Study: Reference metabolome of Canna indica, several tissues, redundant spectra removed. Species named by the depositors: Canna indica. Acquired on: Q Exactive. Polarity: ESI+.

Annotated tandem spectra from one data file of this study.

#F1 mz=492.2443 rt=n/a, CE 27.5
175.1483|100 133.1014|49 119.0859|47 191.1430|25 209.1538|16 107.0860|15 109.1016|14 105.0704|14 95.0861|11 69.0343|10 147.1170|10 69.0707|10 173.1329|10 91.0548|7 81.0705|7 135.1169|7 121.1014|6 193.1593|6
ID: Likely formula C22H34O11 ([M+NH4]+, ion C22H38NO11+).
Annotated peaks: 209.1538 = C13H21O2+; 193.1593 = C13H21O+; 191.1430 = C13H19O+; 175.1483 = C13H19+; 173.1329 = C13H17+; 147.1170 = C11H15+; 135.1169 = C10H15+; 133.1014 = C10H13+; 121.1014 = C9H13+; 119.0859 = C9H11+; 109.1016 = C8H13+; 107.0860 = C8H11+; 105.0704 = C8H9+; 95.0861 = C7H11+; 91.0548 = C7H7+; 81.0705 = C6H9+; 69.0707 = C5H9+; 69.0343 = C4H5O+

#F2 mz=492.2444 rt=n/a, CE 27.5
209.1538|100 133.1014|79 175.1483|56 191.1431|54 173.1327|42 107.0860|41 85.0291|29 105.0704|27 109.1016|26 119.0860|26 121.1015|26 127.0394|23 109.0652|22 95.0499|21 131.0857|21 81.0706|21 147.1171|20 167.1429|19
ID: Likely formula C22H34O11 ([M+NH4]+, ion C22H38NO11+).
Annotated peaks: 209.1538 = C13H21O2+; 191.1431 = C13H19O+; 175.1483 = C13H19+; 173.1327 = C13H17+; 167.1429 = C11H19O+; 147.1171 = C11H15+; 133.1014 = C10H13+; 131.0857 = C10H11+; 127.0394 = C6H7O3+; 121.1015 = C9H13+; 119.0860 = C9H11+; 109.1016 = C8H13+; 109.0652 = C7H9O+; 107.0860 = C8H11+; 105.0704 = C8H9+; 95.0499 = C6H7O+; 85.0291 = C4H5O2+; 81.0706 = C6H9+

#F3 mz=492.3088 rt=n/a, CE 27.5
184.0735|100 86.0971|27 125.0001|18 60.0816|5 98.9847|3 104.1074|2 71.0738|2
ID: Lipid: LPC 16:2 (C24H46NO7P, [M+H]+). The chain is known only by its carbons and double bonds.
Annotated peaks: 184.0735 = C5H15NO4P+; 125.0001 = C2H6O4P+; 86.0971 = C5H12N+; 60.0816 = C3H10N+

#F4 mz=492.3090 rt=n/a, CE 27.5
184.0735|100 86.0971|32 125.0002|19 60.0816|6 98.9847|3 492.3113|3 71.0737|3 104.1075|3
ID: Fragments are those of a lysophosphatidylcholine. Mass fits LPC 16:2, C24H46NO7P, as [M+H]+.
Annotated peaks: 492.3113 = C24H47NO7P+ (precursor); 184.0735 = C5H15NO4P+; 125.0002 = C2H6O4P+; 86.0971 = C5H12N+; 60.0816 = C3H10N+

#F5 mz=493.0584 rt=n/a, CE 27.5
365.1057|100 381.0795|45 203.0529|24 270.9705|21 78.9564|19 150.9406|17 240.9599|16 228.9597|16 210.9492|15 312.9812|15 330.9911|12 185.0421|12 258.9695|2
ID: No confident match or formula.

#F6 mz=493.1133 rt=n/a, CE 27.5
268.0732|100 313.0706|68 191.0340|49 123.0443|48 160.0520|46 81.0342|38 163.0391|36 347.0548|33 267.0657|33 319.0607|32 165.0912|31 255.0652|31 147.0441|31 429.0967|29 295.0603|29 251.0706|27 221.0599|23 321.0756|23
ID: Likely formula C26H20O10 ([M+H]+, ion C26H21O10+).
Annotated peaks: 319.0607 = C19H11O5+; 295.0603 = C17H11O5+; 268.0732 = C16H12O4+•; 267.0657 = C16H11O4+; 255.0652 = C15H11O4+; 251.0706 = C16H11O3+; 221.0599 = C15H9O2+; 191.0340 = C10H7O4+; 165.0912 = C10H13O2+; 163.0391 = C9H7O3+; 160.0520 = C10H8O2+•; 147.0441 = C9H7O2+; 123.0443 = C7H7O2+; 81.0342 = C5H5O+
Ranked candidates for C26H20O10 [M+H]+: O=C(O)C=Cc1ccc2c(c1)OC(c1cc(O)c(O)cc1C=CC(=O)O)C(c1ccc(O)c(O)c1)O2, p=12%; O=C(O)C=Cc1ccc2c(c1)OC(c1ccc(O)c(O)c1)C(c1cc(O)c(O)cc1C=CC(=O)O)O2, p=7%; not listed, p=81%

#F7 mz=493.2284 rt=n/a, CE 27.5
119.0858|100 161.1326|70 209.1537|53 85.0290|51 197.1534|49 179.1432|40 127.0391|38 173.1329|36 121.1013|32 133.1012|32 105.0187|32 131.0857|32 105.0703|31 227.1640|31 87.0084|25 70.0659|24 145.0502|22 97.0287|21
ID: Formula only (level 4): C22H36O12, [M+H]+.
Annotated peaks: 209.1537 = C13H21O2+; 197.1534 = C12H21O2+; 179.1432 = C12H19O+; 173.1329 = C13H17+; 161.1326 = C12H17+; 145.0502 = C6H9O4+; 133.1012 = C10H13+; 131.0857 = C10H11+; 127.0391 = C6H7O3+; 121.1013 = C9H13+; 119.0858 = C9H11+; 105.0703 = C8H9+; 105.0187 = C3H5O4+; 97.0287 = C5H5O2+; 87.0084 = C3H3O3+; 85.0290 = C4H5O2+

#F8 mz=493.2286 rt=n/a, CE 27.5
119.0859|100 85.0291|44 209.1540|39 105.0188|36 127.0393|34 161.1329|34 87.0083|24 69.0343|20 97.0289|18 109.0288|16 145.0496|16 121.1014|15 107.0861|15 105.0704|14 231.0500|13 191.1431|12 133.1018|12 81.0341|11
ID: The ion is C22H37O12+.
Annotated peaks: 231.0500 = C9H11O7+; 209.1540 = C13H21O2+; 191.1431 = C13H19O+; 161.1329 = C12H17+; 145.0496 = C6H9O4+; 133.1018 = C10H13+; 127.0393 = C6H7O3+; 121.1014 = C9H13+; 119.0859 = C9H11+; 109.0288 = C6H5O2+; 107.0861 = C8H11+; 105.0704 = C8H9+; 105.0188 = C3H5O4+; 97.0289 = C5H5O2+; 87.0083 = C3H3O3+; 85.0291 = C4H5O2+; 81.0341 = C5H5O+; 69.0343 = C4H5O+

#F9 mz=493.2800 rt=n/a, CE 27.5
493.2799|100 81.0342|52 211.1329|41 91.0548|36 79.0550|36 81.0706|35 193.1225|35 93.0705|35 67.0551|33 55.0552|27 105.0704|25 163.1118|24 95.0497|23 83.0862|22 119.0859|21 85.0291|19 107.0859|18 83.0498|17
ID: Tentative composition C27H41O8+.
Annotated peaks: 493.2799 = C27H41O8+ (precursor); 211.1329 = C12H19O3+; 193.1225 = C12H17O2+; 163.1118 = C11H15O+; 119.0859 = C9H11+; 107.0859 = C8H11+; 105.0704 = C8H9+; 95.0497 = C6H7O+; 93.0705 = C7H9+; 91.0548 = C7H7+; 85.0291 = C4H5O2+; 83.0862 = C6H11+; 83.0498 = C5H7O+; 81.0706 = C6H9+; 81.0342 = C5H5O+; 79.0550 = C6H7+; 67.0551 = C5H7+; 55.0552 = C4H7+

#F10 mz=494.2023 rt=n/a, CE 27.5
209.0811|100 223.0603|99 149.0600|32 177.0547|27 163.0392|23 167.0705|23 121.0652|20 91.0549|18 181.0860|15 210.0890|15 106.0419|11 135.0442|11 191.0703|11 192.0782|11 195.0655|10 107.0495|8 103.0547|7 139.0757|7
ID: Likely formula C24H28O10 ([M+NH4]+, ion C24H32NO10+).
Annotated peaks: 223.0603 = C11H11O5+; 210.0890 = C11H14O4+•; 209.0811 = C11H13O4+; 195.0655 = C10H11O4+; 192.0782 = C11H12O3+•; 191.0703 = C11H11O3+; 181.0860 = C10H13O3+; 177.0547 = C10H9O3+; 167.0705 = C9H11O3+; 163.0392 = C9H7O3+; 149.0600 = C9H9O2+; 139.0757 = C8H11O2+; 135.0442 = C8H7O2+; 121.0652 = C8H9O+; 107.0495 = C7H7O+; 106.0419 = C7H6O+•; 103.0547 = C8H7+; 91.0549 = C7H7+
Ranked candidates for C24H28O10 [M+NH4]+: COc1cc(C(=O)C(COC(C)=O)Oc2c(OC)cc(C)cc2OC)cc(OC)c1OC(C)=O, p=8%; COc1cc(C(OC(C)=O)C(C)Oc2c(OC)cc(C=CC(=O)O)cc2OC)cc(OC)c1O (in silico), p=4%; not listed, p=88%

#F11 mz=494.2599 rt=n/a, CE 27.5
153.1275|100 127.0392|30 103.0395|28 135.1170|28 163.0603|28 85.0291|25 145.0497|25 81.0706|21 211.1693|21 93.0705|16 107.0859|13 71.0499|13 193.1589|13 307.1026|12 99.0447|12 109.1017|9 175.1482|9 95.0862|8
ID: Likely formula C22H36O11 ([M+NH4]+, ion C22H40NO11+).
Annotated peaks: 307.1026 = C12H19O9+; 211.1693 = C13H23O2+; 193.1589 = C13H21O+; 175.1482 = C13H19+; 163.0603 = C6H11O5+; 153.1275 = C10H17O+; 145.0497 = C6H9O4+; 135.1170 = C10H15+; 127.0392 = C6H7O3+; 109.1017 = C8H13+; 107.0859 = C8H11+; 103.0395 = C4H7O3+; 99.0447 = C5H7O2+; 95.0862 = C7H11+; 93.0705 = C7H9+; 85.0291 = C4H5O2+; 81.0706 = C6H9+; 71.0499 = C4H7O+

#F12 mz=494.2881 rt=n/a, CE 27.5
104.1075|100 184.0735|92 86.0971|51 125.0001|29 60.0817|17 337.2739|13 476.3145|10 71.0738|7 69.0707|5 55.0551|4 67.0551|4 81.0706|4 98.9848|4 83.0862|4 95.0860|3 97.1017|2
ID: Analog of PC 16:0; mass difference -16.0313, -CH4. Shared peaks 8, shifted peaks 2. Ion C23H45NO8P+, neutral C23H44NO8P. Treat the relationship as a lead only.
Annotated peaks: 184.0735 = C5H15NO4P+; 125.0001 = C2H6O4P+; 104.1075 = C5H14NO+; 98.9848 = H4O4P+; 95.0860 = C7H11+; 86.0971 = C5H12N+; 83.0862 = C6H11+; 81.0706 = C6H9+; 67.0551 = C5H7+

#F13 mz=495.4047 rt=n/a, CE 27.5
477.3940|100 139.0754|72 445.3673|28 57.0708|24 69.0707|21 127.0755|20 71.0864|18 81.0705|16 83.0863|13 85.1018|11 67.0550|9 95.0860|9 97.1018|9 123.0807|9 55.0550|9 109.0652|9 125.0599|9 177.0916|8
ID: The ion is C30H55O5+.
Annotated peaks: 477.3940 = C30H53O4+; 177.0916 = C11H13O2+; 139.0754 = C8H11O2+; 127.0755 = C7H11O2+; 125.0599 = C7H9O2+; 123.0807 = C8H11O+; 109.0652 = C7H9O+; 97.1018 = C7H13+; 95.0860 = C7H11+; 85.1018 = C6H13+; 83.0863 = C6H11+; 81.0705 = C6H9+; 71.0864 = C5H11+; 69.0707 = C5H9+; 67.0550 = C5H7+; 57.0708 = C4H9+; 55.0550 = C4H7+

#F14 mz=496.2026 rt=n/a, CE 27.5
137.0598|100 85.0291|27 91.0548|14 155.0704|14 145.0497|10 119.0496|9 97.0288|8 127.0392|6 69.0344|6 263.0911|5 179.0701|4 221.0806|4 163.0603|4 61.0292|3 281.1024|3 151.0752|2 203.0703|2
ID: Likely formula C20H30O13 ([M+NH4]+, ion C20H34NO13+).
Annotated peaks: 155.0704 = C8H11O3+; 145.0497 = C6H9O4+; 137.0598 = C8H9O2+; 127.0392 = C6H7O3+; 119.0496 = C8H7O+; 97.0288 = C5H5O2+; 91.0548 = C7H7+; 85.0291 = C4H5O2+; 69.0344 = C4H5O+

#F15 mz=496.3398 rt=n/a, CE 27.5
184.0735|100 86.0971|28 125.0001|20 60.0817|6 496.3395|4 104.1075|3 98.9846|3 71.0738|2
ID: lysophosphatidylcholine; LPC 16:0; C24H50NO7P; [M+H]+.
Annotated peaks: 496.3395 = C24H51NO7P+ (precursor); 184.0735 = C5H15NO4P+; 125.0001 = C2H6O4P+; 86.0971 = C5H12N+; 60.0817 = C3H10N+

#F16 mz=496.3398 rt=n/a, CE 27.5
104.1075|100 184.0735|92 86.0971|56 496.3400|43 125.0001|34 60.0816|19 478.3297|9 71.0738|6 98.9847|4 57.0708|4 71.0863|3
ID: Lipid: LPC 16:0 (C24H50NO7P, [M+H]+).
Annotated peaks: 496.3400 = C24H51NO7P+ (precursor); 478.3297 = C24H49NO6P+; 184.0735 = C5H15NO4P+; 125.0001 = C2H6O4P+; 104.1075 = C5H14NO+; 98.9847 = H4O4P+; 86.0971 = C5H12N+; 60.0816 = C3H10N+

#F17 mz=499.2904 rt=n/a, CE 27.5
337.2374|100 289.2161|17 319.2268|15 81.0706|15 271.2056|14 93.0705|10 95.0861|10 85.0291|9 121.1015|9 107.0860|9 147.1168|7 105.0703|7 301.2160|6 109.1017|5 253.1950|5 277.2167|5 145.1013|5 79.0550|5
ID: Likely formula C26H42O9 ([M+H]+, ion C26H43O9+).
Annotated peaks: 337.2374 = C20H33O4+; 277.2167 = C18H29O2+; 271.2056 = C19H27O+; 253.1950 = C19H25+; 147.1168 = C11H15+; 145.1013 = C11H13+; 121.1015 = C9H13+; 109.1017 = C8H13+; 107.0860 = C8H11+; 105.0703 = C8H9+; 95.0861 = C7H11+; 93.0705 = C7H9+; 85.0291 = C4H5O2+; 81.0706 = C6H9+; 79.0550 = C6H7+

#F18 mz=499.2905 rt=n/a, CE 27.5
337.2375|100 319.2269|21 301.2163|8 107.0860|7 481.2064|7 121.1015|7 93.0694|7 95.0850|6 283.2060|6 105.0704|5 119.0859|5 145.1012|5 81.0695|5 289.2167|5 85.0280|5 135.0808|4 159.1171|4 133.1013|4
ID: Likely formula C26H42O9 ([M+H]+, ion C26H43O9+).
Annotated peaks: 337.2375 = C20H33O4+; 319.2269 = C20H31O3+; 301.2163 = C20H29O2+; 289.2167 = C19H29O2+; 145.1012 = C11H13+; 121.1015 = C9H13+; 119.0859 = C9H11+; 107.0860 = C8H11+; 105.0704 = C8H9+; 95.0850 = C7H11+; 93.0694 = C7H9+; 85.0280 = C4H5O2+; 81.0695 = C6H9+

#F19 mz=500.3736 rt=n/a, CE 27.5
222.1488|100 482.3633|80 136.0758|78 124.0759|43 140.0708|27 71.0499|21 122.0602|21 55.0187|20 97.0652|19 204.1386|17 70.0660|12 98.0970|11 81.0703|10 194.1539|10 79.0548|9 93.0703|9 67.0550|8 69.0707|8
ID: The ion is C31H50NO4+.
Annotated peaks: 482.3633 = C31H48NO3+; 222.1488 = C13H20NO2+; 204.1386 = C13H18NO+; 194.1539 = C12H20NO+; 140.0708 = C7H10NO2+; 136.0758 = C8H10NO+; 124.0759 = C7H10NO+; 122.0602 = C7H8NO+; 98.0970 = C6H12N+; 97.0652 = C6H9O+; 93.0703 = C7H9+; 81.0703 = C6H9+; 79.0548 = C6H7+; 71.0499 = C4H7O+; 70.0660 = C4H8N+; 69.0707 = C5H9+; 67.0550 = C5H7+; 55.0187 = C3H3O+

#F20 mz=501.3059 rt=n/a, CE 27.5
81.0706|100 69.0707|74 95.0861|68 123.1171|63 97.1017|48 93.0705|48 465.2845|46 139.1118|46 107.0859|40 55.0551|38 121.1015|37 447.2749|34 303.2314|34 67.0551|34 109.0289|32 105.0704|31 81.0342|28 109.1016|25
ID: The ion is C26H45O9+.
Annotated peaks: 447.2749 = C26H39O6+; 139.1118 = C9H15O+; 123.1171 = C9H15+; 121.1015 = C9H13+; 109.1016 = C8H13+; 109.0289 = C6H5O2+; 107.0859 = C8H11+; 105.0704 = C8H9+; 97.1017 = C7H13+; 95.0861 = C7H11+; 93.0705 = C7H9+; 81.0706 = C6H9+; 81.0342 = C5H5O+; 69.0707 = C5H9+; 67.0551 = C5H7+; 55.0551 = C4H7+

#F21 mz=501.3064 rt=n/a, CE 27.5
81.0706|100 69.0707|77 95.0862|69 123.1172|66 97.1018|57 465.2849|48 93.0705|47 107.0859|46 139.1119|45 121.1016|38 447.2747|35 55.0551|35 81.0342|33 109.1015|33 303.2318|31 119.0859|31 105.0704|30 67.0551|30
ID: The ion is C26H45O9+.
Annotated peaks: 465.2849 = C26H41O7+; 447.2747 = C26H39O6+; 139.1119 = C9H15O+; 123.1172 = C9H15+; 121.1016 = C9H13+; 119.0859 = C9H11+; 109.1015 = C8H13+; 107.0859 = C8H11+; 105.0704 = C8H9+; 97.1018 = C7H13+; 95.0862 = C7H11+; 93.0705 = C7H9+; 81.0706 = C6H9+; 81.0342 = C5H5O+; 69.0707 = C5H9+; 67.0551 = C5H7+; 55.0551 = C4H7+

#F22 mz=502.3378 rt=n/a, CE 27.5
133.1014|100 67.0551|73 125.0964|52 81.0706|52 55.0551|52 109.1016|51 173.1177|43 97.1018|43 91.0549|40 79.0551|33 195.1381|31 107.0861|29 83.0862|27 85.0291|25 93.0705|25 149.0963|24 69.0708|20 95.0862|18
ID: Likely formula C26H44O8 ([M+NH4]+, ion C26H48NO8+).
Annotated peaks: 195.1381 = C12H19O2+; 173.1177 = C9H17O3+; 149.0963 = C10H13O+; 133.1014 = C10H13+; 125.0964 = C8H13O+; 109.1016 = C8H13+; 107.0861 = C8H11+; 97.1018 = C7H13+; 95.0862 = C7H11+; 93.0705 = C7H9+; 91.0549 = C7H7+; 85.0291 = C4H5O2+; 83.0862 = C6H11+; 81.0706 = C6H9+; 79.0551 = C6H7+; 69.0708 = C5H9+; 67.0551 = C5H7+; 55.0551 = C4H7+

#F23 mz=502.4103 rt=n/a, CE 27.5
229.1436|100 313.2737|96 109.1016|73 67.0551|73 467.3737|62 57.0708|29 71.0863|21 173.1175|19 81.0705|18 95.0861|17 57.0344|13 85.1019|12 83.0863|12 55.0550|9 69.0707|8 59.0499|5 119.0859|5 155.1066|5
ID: Tentative composition C28H56NO6+.
Annotated peaks: 467.3737 = C28H51O5+; 229.1436 = C12H21O4+; 173.1175 = C9H17O3+; 155.1066 = C9H15O2+; 119.0859 = C9H11+; 109.1016 = C8H13+; 95.0861 = C7H11+; 85.1019 = C6H13+; 83.0863 = C6H11+; 81.0705 = C6H9+; 71.0863 = C5H11+; 69.0707 = C5H9+; 67.0551 = C5H7+; 59.0499 = C3H7O+; 57.0708 = C4H9+; 57.0344 = C3H5O+; 55.0550 = C4H7+

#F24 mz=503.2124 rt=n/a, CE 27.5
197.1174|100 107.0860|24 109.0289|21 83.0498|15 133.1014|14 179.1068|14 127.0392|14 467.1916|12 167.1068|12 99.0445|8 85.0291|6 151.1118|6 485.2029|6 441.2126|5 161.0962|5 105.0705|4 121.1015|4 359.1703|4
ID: Likely formula C23H34O12 ([M+H]+, ion C23H35O12+).
Annotated peaks: 485.2029 = C23H33O11+; 467.1916 = C23H31O10+; 441.2126 = C22H33O9+; 359.1703 = C17H27O8+; 197.1174 = C11H17O3+; 179.1068 = C11H15O2+; 167.1068 = C10H15O2+; 161.0962 = C11H13O+; 151.1118 = C10H15O+; 133.1014 = C10H13+; 127.0392 = C6H7O3+; 121.1015 = C9H13+; 109.0289 = C6H5O2+; 107.0860 = C8H11+; 105.0705 = C8H9+; 99.0445 = C5H7O2+; 85.0291 = C4H5O2+; 83.0498 = C5H7O+

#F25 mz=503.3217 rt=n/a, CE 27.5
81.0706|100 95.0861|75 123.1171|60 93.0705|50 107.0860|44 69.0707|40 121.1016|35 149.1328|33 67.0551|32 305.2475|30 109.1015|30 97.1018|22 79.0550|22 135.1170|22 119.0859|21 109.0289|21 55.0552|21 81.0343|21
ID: Best formula C26H46O9 as [M+H]+; not identified further.
Annotated peaks: 149.1328 = C11H17+; 135.1170 = C10H15+; 123.1171 = C9H15+; 121.1016 = C9H13+; 119.0859 = C9H11+; 109.1015 = C8H13+; 109.0289 = C6H5O2+; 107.0860 = C8H11+; 97.1018 = C7H13+; 95.0861 = C7H11+; 93.0705 = C7H9+; 81.0706 = C6H9+; 81.0343 = C5H5O+; 79.0550 = C6H7+; 69.0707 = C5H9+; 67.0551 = C5H7+; 55.0552 = C4H7+

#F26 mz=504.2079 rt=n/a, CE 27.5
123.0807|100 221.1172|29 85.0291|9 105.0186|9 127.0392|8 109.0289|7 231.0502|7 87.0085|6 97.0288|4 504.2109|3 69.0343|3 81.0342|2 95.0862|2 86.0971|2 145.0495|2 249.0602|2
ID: Likely formula C22H30O12 ([M+NH4]+, ion C22H34NO12+).
Annotated peaks: 504.2109 = C22H34NO12+ (precursor); 231.0502 = C9H11O7+; 221.1172 = C13H17O3+; 127.0392 = C6H7O3+; 123.0807 = C8H11O+; 109.0289 = C6H5O2+; 105.0186 = C3H5O4+; 87.0085 = C3H3O3+; 85.0291 = C4H5O2+

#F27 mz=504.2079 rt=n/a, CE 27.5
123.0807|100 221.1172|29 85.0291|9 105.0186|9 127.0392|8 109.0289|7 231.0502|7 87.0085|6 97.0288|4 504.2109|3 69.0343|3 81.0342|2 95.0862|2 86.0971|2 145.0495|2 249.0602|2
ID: Likely formula C22H30O12 ([M+NH4]+, ion C22H34NO12+).
Annotated peaks: 504.2109 = C22H34NO12+ (precursor); 231.0502 = C9H11O7+; 221.1172 = C13H17O3+; 127.0392 = C6H7O3+; 123.0807 = C8H11O+; 109.0289 = C6H5O2+; 105.0186 = C3H5O4+; 87.0085 = C3H3O3+; 85.0291 = C4H5O2+

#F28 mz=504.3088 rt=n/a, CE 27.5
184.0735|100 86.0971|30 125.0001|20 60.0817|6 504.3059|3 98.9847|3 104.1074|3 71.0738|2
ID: lysophosphatidylcholine; LPC 17:3; C25H46NO7P; [M+H]+.
Annotated peaks: 504.3059 = C25H47NO7P+ (precursor); 184.0735 = C5H15NO4P+; 125.0001 = C2H6O4P+; 86.0971 = C5H12N+; 60.0817 = C3H10N+

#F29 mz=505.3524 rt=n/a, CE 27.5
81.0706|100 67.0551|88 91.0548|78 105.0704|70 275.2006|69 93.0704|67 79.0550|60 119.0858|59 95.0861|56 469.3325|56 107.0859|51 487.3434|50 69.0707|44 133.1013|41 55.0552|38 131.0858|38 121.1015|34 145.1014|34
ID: The ion is C30H49O6+.
Annotated peaks: 487.3434 = C30H47O5+; 469.3325 = C30H45O4+; 275.2006 = C18H27O2+; 145.1014 = C11H13+; 133.1013 = C10H13+; 131.0858 = C10H11+; 121.1015 = C9H13+; 119.0858 = C9H11+; 107.0859 = C8H11+; 105.0704 = C8H9+; 95.0861 = C7H11+; 93.0704 = C7H9+; 91.0548 = C7H7+; 81.0706 = C6H9+; 79.0550 = C6H7+; 69.0707 = C5H9+; 67.0551 = C5H7+; 55.0552 = C4H7+
